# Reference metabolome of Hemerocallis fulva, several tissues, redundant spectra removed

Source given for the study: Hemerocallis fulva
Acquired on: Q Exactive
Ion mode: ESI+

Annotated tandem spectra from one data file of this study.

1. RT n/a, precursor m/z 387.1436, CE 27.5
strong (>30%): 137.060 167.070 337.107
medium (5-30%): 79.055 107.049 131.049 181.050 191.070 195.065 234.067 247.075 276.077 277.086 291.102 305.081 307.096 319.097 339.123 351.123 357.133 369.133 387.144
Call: Ion formula C21H23O7+; adduct and structure open. Confidence 1.00.
Peak assignments: 79.055 C6H7+; 107.049 C7H7O+; 131.049 C9H7O+; 137.060 C8H9O2+; 167.070 C9H11O3+; 181.050 C9H9O4+; 191.070 C11H11O3+; 195.065 C10H11O4+; 234.067 C16H10O2+•; 276.077 C18H12O3+•; 277.086 C18H13O3+; 291.102 C19H15O3+ loss of C2H8O4; 305.081 C19H13O4+ loss of C2H10O3; 307.096 C19H15O4+ loss of C2H8O3; 319.097 C20H15O4+ loss of CH8O3; 337.107 C20H17O5+ loss of CH6O2; 339.123 C20H19O5+ loss of CH4O2; 351.123 C21H19O5+ loss of 2 H2O; 357.133 C20H21O6+ loss of CH2O; 369.133 C21H21O6+ loss of H2O; 387.144 C21H23O7+ precursor

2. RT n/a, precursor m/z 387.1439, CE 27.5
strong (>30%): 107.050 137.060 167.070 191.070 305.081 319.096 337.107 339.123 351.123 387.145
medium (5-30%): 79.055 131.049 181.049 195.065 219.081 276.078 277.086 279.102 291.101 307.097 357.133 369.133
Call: Ion formula C21H23O7+; adduct and structure open. Confidence 1.00.
Peak assignments: 79.055 C6H7+; 107.050 C7H7O+; 131.049 C9H7O+; 137.060 C8H9O2+; 167.070 C9H11O3+; 181.049 C9H9O4+; 191.070 C11H11O3+; 195.065 C10H11O4+; 219.081 C16H11O+; 276.078 C18H12O3+•; 277.086 C18H13O3+; 279.102 C18H15O3+; 291.101 C19H15O3+ loss of C2H8O4; 305.081 C19H13O4+ loss of C2H10O3; 307.097 C19H15O4+ loss of C2H8O3; 319.096 C20H15O4+ loss of CH8O3; 337.107 C20H17O5+ loss of CH6O2; 339.123 C20H19O5+ loss of CH4O2; 351.123 C21H19O5+ loss of 2 H2O; 357.133 C20H21O6+ loss of CH2O; 369.133 C21H21O6+ loss of H2O; 387.145 C21H23O7+ precursor

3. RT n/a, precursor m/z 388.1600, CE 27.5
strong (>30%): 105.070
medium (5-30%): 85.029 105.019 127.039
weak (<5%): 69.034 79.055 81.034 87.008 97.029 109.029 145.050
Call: Likely formula C17H22O9 ([M+NH4]+, ion C17H26NO9+). Confidence 0.96.
Ranked candidates for C17H22O9 [M+NH4]+: CC(OC1OC(COC(=O)CC(=O)O)C(O)C(O)C1O)c1ccccc1 (in silico), p=19%; O=C(O)CC(=O)OCC1OC(OCCc2ccccc2)C(O)C(O)C1O (in silico), p=3%; something else, p=78%
Peak assignments: 85.029 C4H5O2+; 87.008 C3H3O3+; 97.029 C5H5O2+; 105.019 C3H5O4+; 105.070 C8H9+; 127.039 C6H7O3+

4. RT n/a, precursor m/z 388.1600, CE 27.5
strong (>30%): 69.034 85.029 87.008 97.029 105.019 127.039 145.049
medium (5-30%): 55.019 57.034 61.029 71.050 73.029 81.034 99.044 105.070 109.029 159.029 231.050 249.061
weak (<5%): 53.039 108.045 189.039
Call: Likely formula C17H22O9 ([M+NH4]+, ion C17H26NO9+). Confidence 0.99.
Ranked candidates for C17H22O9 [M+NH4]+: O=C(O)CC(=O)OCC1OC(OCCc2ccccc2)C(O)C(O)C1O (in silico), p=15%; something else, p=85%
Peak assignments: 53.039 C4H5+; 55.019 C3H3O+; 57.034 C3H5O+; 61.029 C2H5O2+; 69.034 C4H5O+; 71.050 C4H7O+; 73.029 C3H5O2+; 81.034 C5H5O+; 85.029 C4H5O2+; 87.008 C3H3O3+; 97.029 C5H5O2+; 99.044 C5H7O2+; 105.019 C3H5O4+; 105.070 C8H9+; 109.029 C6H5O2+; 127.039 C6H7O3+; 145.049 C6H9O4+; 159.029 C6H7O5+; 231.050 C9H11O7+; 249.061 C9H13O8+

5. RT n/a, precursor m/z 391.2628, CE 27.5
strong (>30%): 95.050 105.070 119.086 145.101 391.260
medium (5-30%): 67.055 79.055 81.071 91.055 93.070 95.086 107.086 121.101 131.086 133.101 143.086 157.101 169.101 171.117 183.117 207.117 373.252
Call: No confident match or formula.

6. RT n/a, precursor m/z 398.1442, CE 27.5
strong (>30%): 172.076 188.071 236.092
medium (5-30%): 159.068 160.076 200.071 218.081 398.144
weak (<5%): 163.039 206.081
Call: Likely formula C18H23NO9 ([M+H]+, ion C18H24NO9+). Confidence 0.96.
Peak assignments: 159.068 C10H9NO+•; 160.076 C10H10NO+; 163.039 C9H7O3+; 172.076 C11H10NO+; 188.071 C11H10NO2+; 200.071 C12H10NO2+; 218.081 C12H12NO3+; 236.092 C12H14NO4+; 398.144 C18H24NO9+ precursor

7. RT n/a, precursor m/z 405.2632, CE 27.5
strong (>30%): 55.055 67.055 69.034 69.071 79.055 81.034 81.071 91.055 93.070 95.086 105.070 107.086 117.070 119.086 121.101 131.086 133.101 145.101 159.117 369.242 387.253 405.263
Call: Ion formula C24H37O5+; adduct and structure open. Confidence 0.99.
Peak assignments: 55.055 C4H7+; 67.055 C5H7+; 69.034 C4H5O+; 69.071 C5H9+; 79.055 C6H7+; 81.034 C5H5O+; 81.071 C6H9+; 91.055 C7H7+; 93.070 C7H9+; 95.086 C7H11+; 105.070 C8H9+; 107.086 C8H11+; 117.070 C9H9+; 119.086 C9H11+; 121.101 C9H13+; 131.086 C10H11+; 133.101 C10H13+; 145.101 C11H13+; 159.117 C12H15+; 369.242 C24H33O3+ loss of 2 H2O; 387.253 C24H35O4+ loss of H2O; 405.263 C24H37O5+ precursor

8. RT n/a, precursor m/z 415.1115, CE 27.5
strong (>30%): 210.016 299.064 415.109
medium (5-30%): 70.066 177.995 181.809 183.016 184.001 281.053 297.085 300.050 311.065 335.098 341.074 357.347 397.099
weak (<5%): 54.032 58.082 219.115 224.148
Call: Unassigned.

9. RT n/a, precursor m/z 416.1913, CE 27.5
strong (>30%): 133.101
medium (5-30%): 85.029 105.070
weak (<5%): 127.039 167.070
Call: Likely formula C19H26O9 ([M+NH4]+, ion C19H30NO9+). Confidence 0.97.
Ranked candidates for C19H26O9 [M+NH4]+: CC(C)c1ccc(COC2OC(COC(=O)CC(=O)O)C(O)C(O)C2O)cc1 (in silico), p=16%; something else, p=84%
Peak assignments: 85.029 C4H5O2+; 105.070 C8H9+; 133.101 C10H13+; 167.070 C9H11O3+

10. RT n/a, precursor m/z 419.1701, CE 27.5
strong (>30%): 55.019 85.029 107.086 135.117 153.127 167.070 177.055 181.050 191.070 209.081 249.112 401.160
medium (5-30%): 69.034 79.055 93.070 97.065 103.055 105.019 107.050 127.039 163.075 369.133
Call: Ion formula C22H27O8+; adduct and structure open. Confidence 1.00.
Ranked candidates: syringaresinol, COc1cc(C2OCC3C(c4cc(OC)c(O)c(OC)c4)OCC23)cc(OC)c1O as [M+H]+, p=13%; COc1cc(C(O)C(CO)Oc2c(OC)cc(C=CCO)cc2OC)cc(OC)c1O as [M+H-H2O]+, p=4%; COc1cc(C2OC(c3cc(OC)c(O)c(OC)c3)C(CO)C2CO)cc(OC)c1O as [M+H-H2O]+, p=4%; something else, p=79%
Peak assignments: 55.019 C3H3O+; 69.034 C4H5O+; 79.055 C6H7+; 85.029 C4H5O2+; 93.070 C7H9+; 97.065 C6H9O+; 103.055 C8H7+; 105.019 C3H5O4+; 107.050 C7H7O+; 107.086 C8H11+; 127.039 C6H7O3+; 135.117 C10H15+; 153.127 C10H17O+; 163.075 C10H11O2+; 167.070 C9H11O3+; 177.055 C10H9O3+; 181.050 C9H9O4+; 191.070 C11H11O3+; 209.081 C11H13O4+; 249.112 C14H17O4+; 369.133 C21H21O6+ loss of CH6O2; 401.160 C22H25O7+ loss of H2O

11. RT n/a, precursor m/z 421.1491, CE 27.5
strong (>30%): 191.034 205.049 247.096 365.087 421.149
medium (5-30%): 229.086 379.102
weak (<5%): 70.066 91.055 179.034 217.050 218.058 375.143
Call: Likely formula C21H24O9 ([M+H]+, ion C21H25O9+). Confidence 0.96.
Peak assignments: 191.034 C10H7O4+; 205.049 C11H9O4+; 229.086 C14H13O3+; 247.096 C14H15O4+; 365.087 C17H17O9+ loss of C4H8; 379.102 C18H19O9+ loss of C3H6; 421.149 C21H25O9+ precursor

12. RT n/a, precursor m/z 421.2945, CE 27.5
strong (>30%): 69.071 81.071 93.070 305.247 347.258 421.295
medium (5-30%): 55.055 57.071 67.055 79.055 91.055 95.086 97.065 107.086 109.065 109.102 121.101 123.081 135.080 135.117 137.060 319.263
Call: Ion formula C25H41O5+; adduct and structure open. Confidence 0.98.
Peak assignments: 55.055 C4H7+; 57.071 C4H9+; 67.055 C5H7+; 69.071 C5H9+; 79.055 C6H7+; 81.071 C6H9+; 91.055 C7H7+; 93.070 C7H9+; 95.086 C7H11+; 97.065 C6H9O+; 107.086 C8H11+; 109.065 C7H9O+; 109.102 C8H13+; 121.101 C9H13+; 123.081 C8H11O+; 135.080 C9H11O+; 135.117 C10H15+; 137.060 C8H9O2+; 305.247 C20H33O2+; 319.263 C21H35O2+; 347.258 C22H35O3+ loss of C3H6O2; 421.295 C25H41O5+ precursor
